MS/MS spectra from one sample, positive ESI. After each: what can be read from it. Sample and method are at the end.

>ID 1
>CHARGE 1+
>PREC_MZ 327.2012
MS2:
89.060:100 C4H9O2+ (piece *CCOCCO)
92.024:4
98.985:23
133.086:55 C6H13O3+ (piece *CCOCCOCCO)
177.112:13 C8H17O4+ (piece *CCOCCOCCOCCO)
283.176:11 C12H27O7+ loss of C2H4O
327.204:24 C14H31O8+ precursor
Assignment: C14H30O8, seen as [M+H]+; assigned to heptaethylene glycol, OCCOCCOCCOCCOCCOCCOCCO. Class: Organooxygen compounds. Eluted at 2.7 min.
Ranked candidates for C14H30O8 [M+H]+: 0.97 heptaethylene glycol, OCCOCCOCCOCCOCCOCCOCCO; 0.03 something else

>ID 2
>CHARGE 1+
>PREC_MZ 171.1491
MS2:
55.055:3 C4H7+
70.066:4 C4H8N+
72.045:57 C3H6NO+ loss of C6H13N
83.086:16 C6H11+ loss of C3H8N2O
89.071:77 C3H9N2O+ loss of C6H10
96.068:5
109.076:7 C6H9N2+ loss of C3H10O
111.092:10 C6H11N2+ loss of C3H8O
124.087:16
171.149:100 C9H19N2O+ precursor
Assignment: C9H19N2O+; most likely C9H18N2O as [M+H]+. No structure assigned. Eluted at 2.5 min.
Ranked candidates for C9H18N2O [M+H]+: 0.28 3-Cyclohexyl-1,1-dimethylurea, CN(C)C(=O)NC1CCCCC1; 0.72 something else

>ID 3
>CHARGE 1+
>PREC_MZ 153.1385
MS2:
68.050:3 C4H6N+ loss of C5H11N
70.066:2 C4H8N+ loss of C5H9N
92.024:1
92.932:3
93.070:1 C7H9+ loss of C2H8N2
98.096:3 C6H12N+ loss of C3H5N
108.081:1 C7H10N+ loss of C2H7N
109.076:1 C6H9N2+ loss of C3H8
111.092:18 C6H11N2+ loss of C3H6
112.095:1
116.968:13
124.100:2
153.138:100 C9H17N2+ precursor
Assignment: The ion is C9H17N2+. Eluted at 2.6 min.

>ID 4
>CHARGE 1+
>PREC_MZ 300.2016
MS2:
89.060:100 C4H9O2+ (piece *CCOCCO)
106.065:5
133.086:48 C6H13O3+ (piece *CCOCCOCCO)
177.112:16
283.175:80
284.179:5
Assignment: C12H26O7, seen as [M+NH4]+; assigned to Hexaethylene glycol, OCCOCCOCCOCCOCCOCCO. Class: Organooxygen compounds. Eluted at 2.6 min.
Ranked candidates for C12H26O7 [M+NH4]+: 0.94 Hexaethylene glycol, OCCOCCOCCOCCOCCOCCO; 0.06 something else

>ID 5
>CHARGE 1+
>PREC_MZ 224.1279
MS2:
58.066:10 C3H8N+
60.081:5 C3H10N+
79.055:13 C6H7+
91.054:5 C7H7+
92.020:3
93.070:38 C7H9+
98.984:2
119.049:5 C8H7O+
121.065:19 C8H9O+
149.023:2
165.054:35 C9H9O3+ loss of C3H9N
165.139:2
224.127:100 C12H18NO3+ precursor
Assignment: The ion is C12H18NO3+. Eluted at 2.7 min.
Ranked candidates for C12H18NO3 [M]+: 0.10 tyrosine betaine, C[N+](C)(C)C(Cc1ccc(O)cc1)C(=O)O; 0.05 C[N+](C)(C)CC(OC(=O)O)c1ccccc1 (in silico); 0.85 something else

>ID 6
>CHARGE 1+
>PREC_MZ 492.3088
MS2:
60.081:10 C3H10N+
86.097:26 C5H12N+
92.023:4
104.107:77 C5H14NO+
116.968:9
125.000:11 C2H6O4P+
149.023:5 C8H5O3+
184.073:100 C5H15NO4P+
195.036:13
492.308:40 C24H47NO7P+ precursor
Assignment: LPC 16:2, C24H46NO7P, [M+H]+; lysophosphatidylcholine by its class-specific fragments. Double-bond position and branching are not determined. Eluted at 2.7 min.

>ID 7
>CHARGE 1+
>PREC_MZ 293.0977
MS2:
86.061:12 C4H8NO+
88.040:9 C3H6NO2+
102.055:4 C4H8NO2+
114.055:10 C5H8NO2+
132.065:66 C5H10NO3+
160.060:100 C6H10NO4+ (piece *CCN(CC(=O)O)CC(=O)O)
274.216:7
293.097:22 C10H17N2O8+ precursor
Assignment: Putatively EDTA (C10H16N2O8, [M+H]+): O=C(O)CN(CCN(CC(=O)O)CC(=O)O)CC(=O)O. Eluted at 2.7 min.

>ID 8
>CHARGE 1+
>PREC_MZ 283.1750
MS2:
89.060:100 C4H9O2+ (piece *CCOCCO)
133.086:43 C6H13O3+ (piece *CCOCCOCCO)
177.112:11 C8H17O4+ (piece *CCOCCOCCOCCO)
283.175:13 C12H27O7+ precursor
Assignment: Putatively Hexaethylene glycol (C12H26O7, [M+H]+): OCCOCCOCCOCCOCCOCCO. Eluted at 2.7 min.

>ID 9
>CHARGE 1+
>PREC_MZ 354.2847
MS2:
57.071:5 C4H9+
59.050:24 C3H7O+
59.061:5
87.045:11 C4H7O2+
103.076:100 C5H11O2+
175.132:6
Assignment: C17H40NO6+; most likely C17H36O6 as [M+NH4]+. No structure assigned. Eluted at 2.7 min.
Ranked candidates for C17H36O6 [M+NH4]+: 0.42 CCCCOCCOCCOCOCCOCCOCCCC; 0.58 something else

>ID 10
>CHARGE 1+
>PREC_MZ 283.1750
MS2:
89.060:100 C4H9O2+ (piece *CCOCCO)
133.086:43 C6H13O3+ (piece *CCOCCOCCO)
177.112:11 C8H17O4+ (piece *CCOCCOCCOCCO)
239.148:4
283.175:15 C12H27O7+ precursor
Assignment: Level 2: Hexaethylene glycol | C12H26O7 | [M+H]+ | OCCOCCOCCOCCOCCOCCO Regioisomers cannot be ruled out by MS2. Co-elutes with scan 4, which gives this ion as a fragment: possibly formed in the source. Eluted at 2.6 min.

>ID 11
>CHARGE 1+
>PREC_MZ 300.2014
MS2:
89.060:100 C4H9O2+ (piece *CCOCCO)
106.065:5
133.086:48 C6H13O3+ (piece *CCOCCOCCO)
177.112:15
283.175:72
284.178:5
Assignment: C12H26O7, seen as [M+NH4]+; assigned to Hexaethylene glycol, OCCOCCOCCOCCOCCOCCO. Eluted at 2.7 min.
Ranked candidates for C12H26O7 [M+NH4]+: 0.94 Hexaethylene glycol, OCCOCCOCCOCCOCCOCCO; 0.06 something else

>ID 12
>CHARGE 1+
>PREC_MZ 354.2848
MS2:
59.050:22 C3H7O+
87.045:12 C4H7O2+
103.076:100 C5H11O2+
175.133:8 C9H19O3+
Assignment: C17H40NO6+; most likely C17H36O6 as [M+NH4]+. No structure assigned. Eluted at 2.6 min.
Ranked candidates for C17H36O6 [M+NH4]+: 0.42 CCCCOCCOCCOCOCCOCCOCCCC; 0.58 something else

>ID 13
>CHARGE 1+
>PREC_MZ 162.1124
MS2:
60.082:15 C3H10N+
84.081:2 C5H10N+ loss of C2H6O3
85.029:5 C4H5O2+ loss of C3H11NO
93.070:1
102.092:6 C5H12NO+ loss of C2H4O2
103.039:24 C4H7O3+ loss of C3H9N
105.034:4
105.070:1
121.065:2
135.044:1
162.112:100 C7H16NO3+ precursor
Assignment: The ion is C7H16NO3+. Eluted at 2.6 min.

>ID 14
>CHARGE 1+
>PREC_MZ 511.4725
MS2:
57.071:82 C4H9+
58.893:5
71.086:100 C5H11+
73.029:7 C3H5O2+
83.050:7 C5H7O+
85.102:54 C6H13+
89.060:8
92.021:8
101.060:30 C5H9O2+
104.107:13
111.044:32 C6H7O2+
123.900:5
124.861:5
127.148:6 C9H19+
129.055:45 C6H9O3+
147.065:22 C6H11O4+
168.912:6
184.073:29
209.791:5
260.108:6
311.258:29
395.101:9
Assignment: The ion is C32H63O4+. Eluted at 2.5 min.

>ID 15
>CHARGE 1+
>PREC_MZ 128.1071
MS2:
55.055:6 C4H7+ loss of C3H7NO
67.055:4 C5H7+ loss of C2H7NO
69.034:5 C4H5O+ loss of C3H9N
69.070:7 C5H9+ loss of C2H5NO
70.066:100 C4H8N+ loss of C3H6O
71.050:6 C4H7O+ loss of C3H7N
82.066:70 C5H8N+ loss of C2H6O
83.061:8
83.086:15 C6H11+ loss of CH3NO
84.081:26 C5H10N+ loss of C2H4O
86.061:8 C4H8NO+ loss of C3H6
88.076:13 C4H10NO+ loss of C3H4
92.023:15
100.076:29 C5H10NO+ loss of C2H4
109.101:6
110.096:5 C7H12N+ loss of H2O
111.092:7
128.107:67 C7H14NO+ precursor
Assignment: The ion is C7H14NO+. Eluted at 2.5 min.

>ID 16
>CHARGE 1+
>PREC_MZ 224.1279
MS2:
58.066:11 C3H8N+
60.081:6 C3H10N+
79.055:14 C6H7+
91.055:5 C7H7+
93.070:39 C7H9+
119.049:3 C8H7O+
121.065:18 C8H9O+
165.054:42 C9H9O3+ loss of C3H9N
224.128:100 C12H18NO3+ precursor
Assignment: The ion is C12H18NO3+. Eluted at 2.5 min.
Ranked candidates for C12H18NO3 [M]+: 0.10 tyrosine betaine, C[N+](C)(C)C(Cc1ccc(O)cc1)C(=O)O; 0.05 C[N+](C)(C)CC(OC(=O)O)c1ccccc1 (in silico); 0.85 something else

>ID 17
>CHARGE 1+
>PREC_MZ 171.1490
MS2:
55.055:4 C4H7+
70.066:4 C4H8N+
72.045:61 C3H6NO+ loss of C6H13N
83.086:19 C6H11+ loss of C3H8N2O
89.071:79 C3H9N2O+ loss of C6H10
96.069:3
109.076:4 C6H9N2+ loss of C3H10O
111.092:12 C6H11N2+ loss of C3H8O
124.087:13
171.149:100 C9H19N2O+ precursor
Assignment: C9H19N2O+; most likely C9H18N2O as [M+H]+. No structure assigned. Eluted at 2.7 min.
Ranked candidates for C9H18N2O [M+H]+: 0.28 3-Cyclohexyl-1,1-dimethylurea, CN(C)C(=O)NC1CCCCC1; 0.72 something else

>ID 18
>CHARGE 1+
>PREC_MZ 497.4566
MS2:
57.071:96 C4H9+
59.061:8
59.913:4
71.086:100 C5H11+
73.029:10 C3H5O2+
78.894:5
83.049:7 C5H7O+
83.086:7 C6H11+
85.102:59 C6H13+
89.060:9
92.023:6
100.112:46
101.060:43 C5H9O2+
111.044:38 C6H7O2+
111.117:5 C8H15+
117.949:6
119.086:10 C9H11+
129.055:52 C6H9O3+
147.065:23
163.948:5
210.076:6
263.127:11
278.001:6
297.242:23
311.257:7
397.200:7
Assignment: The ion is C31H61O4+. Eluted at 2.7 min.

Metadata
Instrument: Q-Exactive MS
Study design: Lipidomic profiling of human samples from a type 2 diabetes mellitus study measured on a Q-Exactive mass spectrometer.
This injection: run type: pooled QC
Data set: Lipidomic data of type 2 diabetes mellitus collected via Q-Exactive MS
